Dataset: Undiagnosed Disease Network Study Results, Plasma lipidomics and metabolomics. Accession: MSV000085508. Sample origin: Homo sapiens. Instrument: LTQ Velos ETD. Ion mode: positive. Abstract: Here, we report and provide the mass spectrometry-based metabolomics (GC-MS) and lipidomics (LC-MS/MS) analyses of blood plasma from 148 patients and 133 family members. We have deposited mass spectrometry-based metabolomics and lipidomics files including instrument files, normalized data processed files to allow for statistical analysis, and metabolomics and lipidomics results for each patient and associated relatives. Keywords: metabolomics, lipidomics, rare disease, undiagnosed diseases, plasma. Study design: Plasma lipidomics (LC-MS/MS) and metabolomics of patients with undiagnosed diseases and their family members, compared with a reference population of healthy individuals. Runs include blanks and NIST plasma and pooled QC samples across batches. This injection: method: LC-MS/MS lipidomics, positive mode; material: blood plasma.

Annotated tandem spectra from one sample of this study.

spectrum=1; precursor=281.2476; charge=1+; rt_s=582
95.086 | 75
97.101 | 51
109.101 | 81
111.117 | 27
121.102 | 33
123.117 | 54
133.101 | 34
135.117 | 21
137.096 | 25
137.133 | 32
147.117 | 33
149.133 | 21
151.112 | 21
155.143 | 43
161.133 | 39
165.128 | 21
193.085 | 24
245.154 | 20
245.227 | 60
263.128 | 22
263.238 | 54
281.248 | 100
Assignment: Ion formula C18H33O2+; adduct and structure open.
Peak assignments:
95.086: C7H11+
97.101: C7H13+
109.101: C8H13+
111.117: C8H15+
121.102: C9H13+
123.117: C9H15+
133.101: C10H13+
135.117: C10H15+
137.096: C9H13O+
137.133: C10H17+
147.117: C11H15+
149.133: C11H17+
151.112: C10H15O+
155.143: C10H19O+
165.128: C11H17O+
245.227: C18H29+
263.238: C18H31O+
281.248: C18H33O2+ precursor

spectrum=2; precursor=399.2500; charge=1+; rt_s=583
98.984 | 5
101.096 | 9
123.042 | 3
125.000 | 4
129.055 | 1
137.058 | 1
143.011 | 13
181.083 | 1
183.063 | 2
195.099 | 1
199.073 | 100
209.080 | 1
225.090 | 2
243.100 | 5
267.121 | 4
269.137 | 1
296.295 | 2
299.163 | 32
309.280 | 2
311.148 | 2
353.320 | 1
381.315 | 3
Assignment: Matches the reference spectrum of Tri(butoxyethyl)phosphate. Formula C18H39O7P, ion [M+H]+, structure CCCCOCCOP(=O)(OCCOCCCC)OCCOCCCC. Compound class: Organic acids and derivatives / Organic phosphoric acids and derivatives.
Peak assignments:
98.984: H4O4P+
101.096: C6H13O+
125.000: C2H6O4P+
143.011: C2H8O5P+
199.073: C6H16O5P+
225.090: C8H18O5P+
243.100: C8H20O6P+
299.163: C12H28O6P+

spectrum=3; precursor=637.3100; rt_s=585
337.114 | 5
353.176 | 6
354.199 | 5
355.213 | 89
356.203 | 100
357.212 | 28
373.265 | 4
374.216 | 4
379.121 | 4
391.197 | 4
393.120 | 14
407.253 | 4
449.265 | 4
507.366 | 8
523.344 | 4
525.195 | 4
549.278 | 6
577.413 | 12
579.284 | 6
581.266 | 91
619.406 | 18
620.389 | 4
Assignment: Not annotated.

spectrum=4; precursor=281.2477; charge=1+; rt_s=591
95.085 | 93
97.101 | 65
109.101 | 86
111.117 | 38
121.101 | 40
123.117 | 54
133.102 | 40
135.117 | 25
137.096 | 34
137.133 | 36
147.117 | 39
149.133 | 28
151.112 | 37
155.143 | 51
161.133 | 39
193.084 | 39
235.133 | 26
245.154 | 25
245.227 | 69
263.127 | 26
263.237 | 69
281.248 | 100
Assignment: Ion formula C18H33O2+; adduct and structure open.
Peak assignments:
95.085: C7H11+
97.101: C7H13+
109.101: C8H13+
111.117: C8H15+
121.101: C9H13+
123.117: C9H15+
133.102: C10H13+
135.117: C10H15+
137.096: C9H13O+
137.133: C10H17+
147.117: C11H15+
149.133: C11H17+
151.112: C10H15O+
155.143: C10H19O+
245.227: C18H29+
263.237: C18H31O+
281.248: C18H33O2+ precursor

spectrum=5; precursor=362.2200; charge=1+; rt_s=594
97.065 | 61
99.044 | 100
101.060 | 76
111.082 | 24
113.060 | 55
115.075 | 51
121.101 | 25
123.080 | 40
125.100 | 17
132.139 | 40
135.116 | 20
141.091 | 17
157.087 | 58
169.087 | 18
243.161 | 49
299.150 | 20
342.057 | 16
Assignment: Ion formula C17H32NO7+; adduct and structure open.
Peak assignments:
97.065: C6H9O+
99.044: C5H7O2+
101.060: C5H9O2+
111.082: C7H11O+
113.060: C6H9O2+
115.075: C6H11O2+
121.101: C9H13+
123.080: C8H11O+
135.116: C10H15+
141.091: C8H13O2+
157.087: C8H13O3+
169.087: C9H13O3+
243.161: C13H23O4+
299.150: C15H23O6+

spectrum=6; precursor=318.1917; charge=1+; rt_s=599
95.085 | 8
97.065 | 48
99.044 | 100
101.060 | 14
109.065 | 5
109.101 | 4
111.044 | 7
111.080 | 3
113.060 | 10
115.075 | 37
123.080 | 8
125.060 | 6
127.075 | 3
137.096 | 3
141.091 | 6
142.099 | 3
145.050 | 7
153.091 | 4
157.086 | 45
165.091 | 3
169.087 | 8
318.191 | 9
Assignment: C15H28NO6+; most likely C15H24O6 as [M+NH4]+. No structure assigned.
Peak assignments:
95.085: C7H11+
97.065: C6H9O+
99.044: C5H7O2+
101.060: C5H9O2+
109.065: C7H9O+
111.044: C6H7O2+
113.060: C6H9O2+
115.075: C6H11O2+
123.080: C8H11O+
125.060: C7H9O2+
141.091: C8H13O2+
145.050: C6H9O4+
157.086: C8H13O3+
169.087: C9H13O3+
318.191: C15H28NO6+ precursor

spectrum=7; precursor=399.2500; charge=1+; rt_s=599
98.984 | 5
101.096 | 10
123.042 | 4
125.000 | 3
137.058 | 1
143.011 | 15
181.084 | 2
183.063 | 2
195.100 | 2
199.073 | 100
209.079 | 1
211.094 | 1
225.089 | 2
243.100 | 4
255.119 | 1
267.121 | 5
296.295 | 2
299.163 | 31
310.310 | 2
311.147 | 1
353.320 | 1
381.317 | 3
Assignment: Level 3: C18H39O7P | [M+H]+ | Tri(butoxyethyl)phosphate or isomer | CCCCOCCOP(=O)(OCCOCCCC)OCCOCCCC. Class: Organic phosphoric acids and derivatives.
Peak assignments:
98.984: H4O4P+
101.096: C6H13O+
125.000: C2H6O4P+
143.011: C2H8O5P+
199.073: C6H16O5P+
225.089: C8H18O5P+
243.100: C8H20O6P+
299.163: C12H28O6P+

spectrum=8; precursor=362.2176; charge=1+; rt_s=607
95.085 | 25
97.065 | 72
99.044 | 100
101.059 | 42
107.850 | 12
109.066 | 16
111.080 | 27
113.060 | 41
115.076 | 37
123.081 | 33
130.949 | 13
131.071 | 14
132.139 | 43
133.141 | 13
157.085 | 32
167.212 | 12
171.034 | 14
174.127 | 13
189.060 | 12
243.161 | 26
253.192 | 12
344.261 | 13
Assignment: Ion formula C17H32NO7+; adduct and structure open.
Peak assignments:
95.085: C7H11+
97.065: C6H9O+
99.044: C5H7O2+
101.059: C5H9O2+
109.066: C7H9O+
111.080: C7H11O+
113.060: C6H9O2+
115.076: C6H11O2+
123.081: C8H11O+
131.071: C6H11O3+
157.085: C8H13O3+
243.161: C16H21NO+•

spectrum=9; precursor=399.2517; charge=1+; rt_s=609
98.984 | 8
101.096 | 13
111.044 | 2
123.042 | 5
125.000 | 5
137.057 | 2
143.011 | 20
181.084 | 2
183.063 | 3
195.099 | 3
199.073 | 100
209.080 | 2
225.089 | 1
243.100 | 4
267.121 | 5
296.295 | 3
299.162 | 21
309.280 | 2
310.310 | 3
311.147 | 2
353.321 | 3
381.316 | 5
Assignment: Tentative: Tri(butoxyethyl)phosphate (C18H39O7P, [M+H]+), CCCCOCCOP(=O)(OCCOCCCC)OCCOCCCC, or a close isomer. Belongs to Organic acids and derivatives > Organic phosphoric acids and derivatives.
Peak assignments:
98.984: H4O4P+
101.096: C6H13O+
125.000: C2H6O4P+
143.011: C2H8O5P+
199.073: C6H16O5P+
225.089: C8H18O5P+
243.100: C8H20O6P+
299.162: C12H28O6P+

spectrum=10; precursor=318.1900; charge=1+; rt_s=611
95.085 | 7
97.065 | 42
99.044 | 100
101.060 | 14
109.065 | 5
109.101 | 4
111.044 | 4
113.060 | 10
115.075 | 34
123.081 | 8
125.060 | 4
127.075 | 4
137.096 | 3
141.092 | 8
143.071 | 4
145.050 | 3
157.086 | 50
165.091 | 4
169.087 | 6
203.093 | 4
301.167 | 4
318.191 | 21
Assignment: C15H28NO6+; most likely C15H24O6 as [M+NH4]+. No structure assigned.
Peak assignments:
95.085: C7H11+
97.065: C6H9O+
99.044: C5H7O2+
101.060: C5H9O2+
109.065: C7H9O+
109.101: C8H13+
111.044: C6H7O2+
113.060: C6H9O2+
115.075: C6H11O2+
123.081: C8H11O+
125.060: C7H9O2+
141.092: C8H13O2+
143.071: C7H11O3+
157.086: C8H13O3+
169.087: C9H13O3+
318.191: C15H28NO6+ precursor

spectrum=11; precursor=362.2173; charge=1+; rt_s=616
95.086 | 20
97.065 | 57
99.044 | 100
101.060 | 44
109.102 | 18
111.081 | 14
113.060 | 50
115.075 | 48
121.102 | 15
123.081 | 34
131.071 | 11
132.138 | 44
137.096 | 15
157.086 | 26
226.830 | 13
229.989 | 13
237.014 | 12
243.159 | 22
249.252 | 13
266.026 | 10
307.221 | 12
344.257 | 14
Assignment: Ion formula C17H32NO7+; adduct and structure open.
Peak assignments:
95.086: C7H11+
97.065: C6H9O+
99.044: C5H7O2+
101.060: C5H9O2+
109.102: C8H13+
111.081: C7H11O+
113.060: C6H9O2+
115.075: C6H11O2+
121.102: C9H13+
123.081: C8H11O+
131.071: C6H11O3+
137.096: C9H13O+
157.086: C8H13O3+
243.159: C13H23O4+

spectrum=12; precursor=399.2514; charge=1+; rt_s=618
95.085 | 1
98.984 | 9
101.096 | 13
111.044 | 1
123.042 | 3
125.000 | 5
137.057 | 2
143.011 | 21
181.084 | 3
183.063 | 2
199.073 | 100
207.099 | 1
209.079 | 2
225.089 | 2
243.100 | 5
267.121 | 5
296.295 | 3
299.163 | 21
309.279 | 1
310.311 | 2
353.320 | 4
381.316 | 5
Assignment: Tentative: Tri(butoxyethyl)phosphate (C18H39O7P, [M+H]+), CCCCOCCOP(=O)(OCCOCCCC)OCCOCCCC, or a close isomer. Class: Organic phosphoric acids and derivatives.
Peak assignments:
98.984: H4O4P+
101.096: C6H13O+
125.000: C2H6O4P+
143.011: C2H8O5P+
199.073: C6H16O5P+
225.089: C8H18O5P+
243.100: C8H20O6P+
299.163: C12H28O6P+

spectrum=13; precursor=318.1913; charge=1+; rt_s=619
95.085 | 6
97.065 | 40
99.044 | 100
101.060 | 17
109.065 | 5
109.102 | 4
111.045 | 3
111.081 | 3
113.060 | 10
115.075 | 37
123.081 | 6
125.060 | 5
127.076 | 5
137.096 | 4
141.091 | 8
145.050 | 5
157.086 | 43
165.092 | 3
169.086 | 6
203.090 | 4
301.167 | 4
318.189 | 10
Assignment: Ion formula C15H28NO6+; adduct and structure open.
Peak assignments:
95.085: C7H11+
97.065: C6H9O+
99.044: C5H7O2+
101.060: C5H9O2+
109.065: C7H9O+
109.102: C8H13+
113.060: C6H9O2+
115.075: C6H11O2+
123.081: C8H11O+
125.060: C7H9O2+
127.076: C7H11O2+
141.091: C8H13O2+
145.050: C6H9O4+
157.086: C8H13O3+
169.086: C9H13O3+
318.189: C15H28NO6+ precursor

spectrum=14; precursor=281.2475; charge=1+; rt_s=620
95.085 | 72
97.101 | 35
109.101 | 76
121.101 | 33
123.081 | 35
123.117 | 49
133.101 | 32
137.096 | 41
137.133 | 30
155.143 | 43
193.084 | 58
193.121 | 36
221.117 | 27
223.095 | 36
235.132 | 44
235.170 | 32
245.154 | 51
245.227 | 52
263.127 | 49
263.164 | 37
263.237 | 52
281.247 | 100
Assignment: Ion formula C18H33O2+; adduct and structure open.
Peak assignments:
95.085: C7H11+
97.101: C7H13+
109.101: C8H13+
121.101: C9H13+
123.081: C8H11O+
123.117: C9H15+
133.101: C10H13+
137.096: C9H13O+
137.133: C10H17+
155.143: C10H19O+
245.227: C18H29+
263.237: C18H31O+
281.247: C18H33O2+ precursor

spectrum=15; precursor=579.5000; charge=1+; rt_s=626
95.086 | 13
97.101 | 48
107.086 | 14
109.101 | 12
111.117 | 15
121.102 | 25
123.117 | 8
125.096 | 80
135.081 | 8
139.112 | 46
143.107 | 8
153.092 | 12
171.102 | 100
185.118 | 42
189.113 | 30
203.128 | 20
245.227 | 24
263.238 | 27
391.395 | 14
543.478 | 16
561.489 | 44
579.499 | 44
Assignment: Precursor ion composition C36H67O5+; no structure assigned.
Peak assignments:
95.086: C7H11+
97.101: C7H13+
107.086: C8H11+
109.101: C8H13+
111.117: C8H15+
121.102: C9H13+
123.117: C9H15+
125.096: C8H13O+
135.081: C9H11O+
139.112: C9H15O+
143.107: C8H15O2+
153.092: C9H13O2+
171.102: C9H15O3+
185.118: C10H17O3+
189.113: C9H17O4+
203.128: C10H19O4+
245.227: C18H29+
263.238: C18H31O+
391.395: C27H51O+
543.478: C36H63O3+
561.489: C36H65O4+
579.499: C36H67O5+ precursor

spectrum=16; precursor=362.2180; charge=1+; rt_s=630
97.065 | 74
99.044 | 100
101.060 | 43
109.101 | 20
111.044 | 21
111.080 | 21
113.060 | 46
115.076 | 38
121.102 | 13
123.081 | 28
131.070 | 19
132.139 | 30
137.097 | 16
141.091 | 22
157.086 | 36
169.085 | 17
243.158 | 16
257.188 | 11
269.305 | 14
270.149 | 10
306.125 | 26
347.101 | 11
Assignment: Ion formula C17H32NO7+; adduct and structure open.
Peak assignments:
97.065: C6H9O+
99.044: C5H7O2+
101.060: C5H9O2+
109.101: C8H13+
111.044: C6H7O2+
111.080: C7H11O+
113.060: C6H9O2+
115.076: C6H11O2+
121.102: C9H13+
123.081: C8H11O+
131.070: C6H11O3+
137.097: C9H13O+
141.091: C8H13O2+
157.086: C8H13O3+

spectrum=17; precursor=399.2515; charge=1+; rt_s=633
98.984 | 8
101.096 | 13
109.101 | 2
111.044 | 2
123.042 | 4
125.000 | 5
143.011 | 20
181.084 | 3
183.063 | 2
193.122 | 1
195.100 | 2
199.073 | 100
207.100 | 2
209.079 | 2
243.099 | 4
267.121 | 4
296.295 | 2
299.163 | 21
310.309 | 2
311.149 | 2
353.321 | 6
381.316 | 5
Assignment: [M+H]+ of C18H39O7P. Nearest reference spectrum Tri(butoxyethyl)phosphate, C(CCC)OCCOP(=O)(OCCOCCCC)OCCOCCCC; the fit is partial, so an isomer is as likely. Belongs to Organic phosphoric acids and derivatives.
Peak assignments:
98.984: H4O4P+
101.096: C6H13O+
125.000: C2H6O4P+
143.011: C2H8O5P+
199.073: C6H16O5P+
243.099: C8H20O6P+
299.163: C12H28O6P+

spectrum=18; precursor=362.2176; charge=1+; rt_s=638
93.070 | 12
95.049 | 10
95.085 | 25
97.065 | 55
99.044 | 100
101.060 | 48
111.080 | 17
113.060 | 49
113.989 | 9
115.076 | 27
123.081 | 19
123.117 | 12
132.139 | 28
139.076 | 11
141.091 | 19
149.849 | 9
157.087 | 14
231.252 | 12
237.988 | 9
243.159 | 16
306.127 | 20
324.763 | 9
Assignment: Ion formula C17H32NO7+; adduct and structure open.
Peak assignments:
93.070: C7H9+
95.049: C6H7O+
95.085: C7H11+
97.065: C6H9O+
99.044: C5H7O2+
101.060: C5H9O2+
111.080: C7H11O+
113.060: C6H9O2+
115.076: C6H11O2+
123.081: C8H11O+
123.117: C9H15+
139.076: C8H11O2+
141.091: C8H13O2+
243.159: C13H23O4+

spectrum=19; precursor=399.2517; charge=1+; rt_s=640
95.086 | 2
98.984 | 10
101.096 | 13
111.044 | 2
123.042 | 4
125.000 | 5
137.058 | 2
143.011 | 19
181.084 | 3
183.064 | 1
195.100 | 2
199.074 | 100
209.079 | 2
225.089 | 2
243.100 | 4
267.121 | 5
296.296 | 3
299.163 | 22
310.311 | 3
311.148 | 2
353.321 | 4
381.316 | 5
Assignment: [M+H]+ of C18H39O7P. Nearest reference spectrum Tri(butoxyethyl)phosphate, CCCCOCCOP(=O)(OCCOCCCC)OCCOCCCC; the fit is partial, so an isomer is as likely. Belongs to Organic acids and derivatives / Organic phosphoric acids and derivatives.
Peak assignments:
98.984: H4O4P+
101.096: C6H13O+
125.000: C2H6O4P+
143.011: C2H8O5P+
199.074: C6H16O5P+
225.089: C8H18O5P+
243.100: C8H20O6P+
299.163: C12H28O6P+

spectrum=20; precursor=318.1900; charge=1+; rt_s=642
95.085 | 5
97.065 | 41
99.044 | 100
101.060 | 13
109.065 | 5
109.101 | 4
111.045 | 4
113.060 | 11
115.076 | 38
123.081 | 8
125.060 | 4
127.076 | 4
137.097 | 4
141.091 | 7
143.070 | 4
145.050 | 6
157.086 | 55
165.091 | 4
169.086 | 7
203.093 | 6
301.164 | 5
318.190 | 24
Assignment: C15H28NO6+; most likely C15H24O6 as [M+NH4]+. No structure assigned.
Peak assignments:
95.085: C7H11+
97.065: C6H9O+
99.044: C5H7O2+
101.060: C5H9O2+
109.065: C7H9O+
111.045: C6H7O2+
113.060: C6H9O2+
115.076: C6H11O2+
123.081: C8H11O+
125.060: C7H9O2+
127.076: C7H11O2+
141.091: C8H13O2+
143.070: C7H11O3+
145.050: C6H9O4+
157.086: C8H13O3+
165.091: C10H13O2+
169.086: C9H13O3+
203.093: C9H15O5+
301.164: C15H25O6+
318.190: C15H28NO6+ precursor

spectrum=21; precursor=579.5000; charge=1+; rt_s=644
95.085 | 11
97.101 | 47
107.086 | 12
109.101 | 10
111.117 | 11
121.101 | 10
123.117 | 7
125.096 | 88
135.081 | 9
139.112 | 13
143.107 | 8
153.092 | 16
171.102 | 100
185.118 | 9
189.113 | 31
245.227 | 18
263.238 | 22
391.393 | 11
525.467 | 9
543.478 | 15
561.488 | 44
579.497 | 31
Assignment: Level 4: C36H67O5+.
Peak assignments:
95.085: C7H11+
97.101: C7H13+
107.086: C8H11+
109.101: C8H13+
111.117: C8H15+
121.101: C9H13+
123.117: C9H15+
125.096: C8H13O+
135.081: C9H11O+
139.112: C9H15O+
143.107: C8H15O2+
153.092: C9H13O2+
171.102: C9H15O3+
185.118: C10H17O3+
189.113: C9H17O4+
245.227: C18H29+
263.238: C18H31O+
391.393: C27H51O+
525.467: C36H61O2+
543.478: C36H63O3+
561.488: C36H65O4+
579.497: C36H67O5+ precursor

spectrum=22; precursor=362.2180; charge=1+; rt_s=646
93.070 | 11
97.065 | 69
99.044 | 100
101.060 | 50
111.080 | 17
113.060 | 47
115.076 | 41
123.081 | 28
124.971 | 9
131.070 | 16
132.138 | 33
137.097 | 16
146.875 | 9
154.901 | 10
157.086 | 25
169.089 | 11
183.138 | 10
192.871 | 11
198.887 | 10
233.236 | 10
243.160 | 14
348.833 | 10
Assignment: Ion formula C17H32NO7+; adduct and structure open.
Peak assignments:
93.070: C7H9+
97.065: C6H9O+
99.044: C5H7O2+
101.060: C5H9O2+
111.080: C7H11O+
113.060: C6H9O2+
115.076: C6H11O2+
123.081: C8H11O+
124.971: CHO7+
131.070: C6H11O3+
137.097: C9H13O+
157.086: C8H13O3+
169.089: C12H11N+•
183.138: C11H19O2+
243.160: C13H23O4+

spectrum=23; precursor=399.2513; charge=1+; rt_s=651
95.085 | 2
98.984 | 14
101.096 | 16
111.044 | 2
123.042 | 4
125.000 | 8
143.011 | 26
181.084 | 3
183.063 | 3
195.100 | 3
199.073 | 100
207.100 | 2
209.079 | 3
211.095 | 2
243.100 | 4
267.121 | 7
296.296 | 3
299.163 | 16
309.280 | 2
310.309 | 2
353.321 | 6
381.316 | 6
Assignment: Level 3: C18H39O7P | [M+H]+ | Tri(butoxyethyl)phosphate or isomer | CCCCOCCOP(=O)(OCCOCCCC)OCCOCCCC. Class: Organic phosphoric acids and derivatives.
Peak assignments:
125.000: C2H6O4P+
143.011: C2H8O5P+
199.073: C6H16O5P+
243.100: C8H20O6P+
299.163: C12H28O6P+

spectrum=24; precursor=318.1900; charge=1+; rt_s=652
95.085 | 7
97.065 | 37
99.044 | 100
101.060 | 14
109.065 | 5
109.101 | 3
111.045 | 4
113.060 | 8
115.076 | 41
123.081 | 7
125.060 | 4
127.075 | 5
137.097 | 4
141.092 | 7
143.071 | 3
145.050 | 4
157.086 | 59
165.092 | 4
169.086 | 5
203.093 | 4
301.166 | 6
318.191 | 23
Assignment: C15H28NO6+; most likely C15H24O6 as [M+NH4]+. No structure assigned.
Peak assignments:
95.085: C7H11+
97.065: C6H9O+
99.044: C5H7O2+
101.060: C5H9O2+
109.065: C7H9O+
113.060: C6H9O2+
115.076: C6H11O2+
123.081: C8H11O+
127.075: C7H11O2+
137.097: C9H13O+
141.092: C8H13O2+
145.050: C6H9O4+
157.086: C8H13O3+
169.086: C9H13O3+
203.093: C9H15O5+
301.166: C15H25O6+
318.191: C15H28NO6+ precursor

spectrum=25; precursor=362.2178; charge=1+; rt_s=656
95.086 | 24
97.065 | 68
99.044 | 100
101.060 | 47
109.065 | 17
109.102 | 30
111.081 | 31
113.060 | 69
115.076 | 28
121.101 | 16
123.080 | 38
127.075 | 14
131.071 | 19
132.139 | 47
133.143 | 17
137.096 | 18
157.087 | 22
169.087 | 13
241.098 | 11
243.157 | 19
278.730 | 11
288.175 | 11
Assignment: Ion formula C17H32NO7+; adduct and structure open.
Peak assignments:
95.086: C7H11+
97.065: C6H9O+
99.044: C5H7O2+
101.060: C5H9O2+
109.065: C7H9O+
109.102: C8H13+
111.081: C7H11O+
113.060: C6H9O2+
115.076: C6H11O2+
121.101: C9H13+
123.080: C8H11O+
127.075: C7H11O2+
131.071: C6H11O3+
137.096: C9H13O+
157.087: C8H13O3+
169.087: C9H13O3+
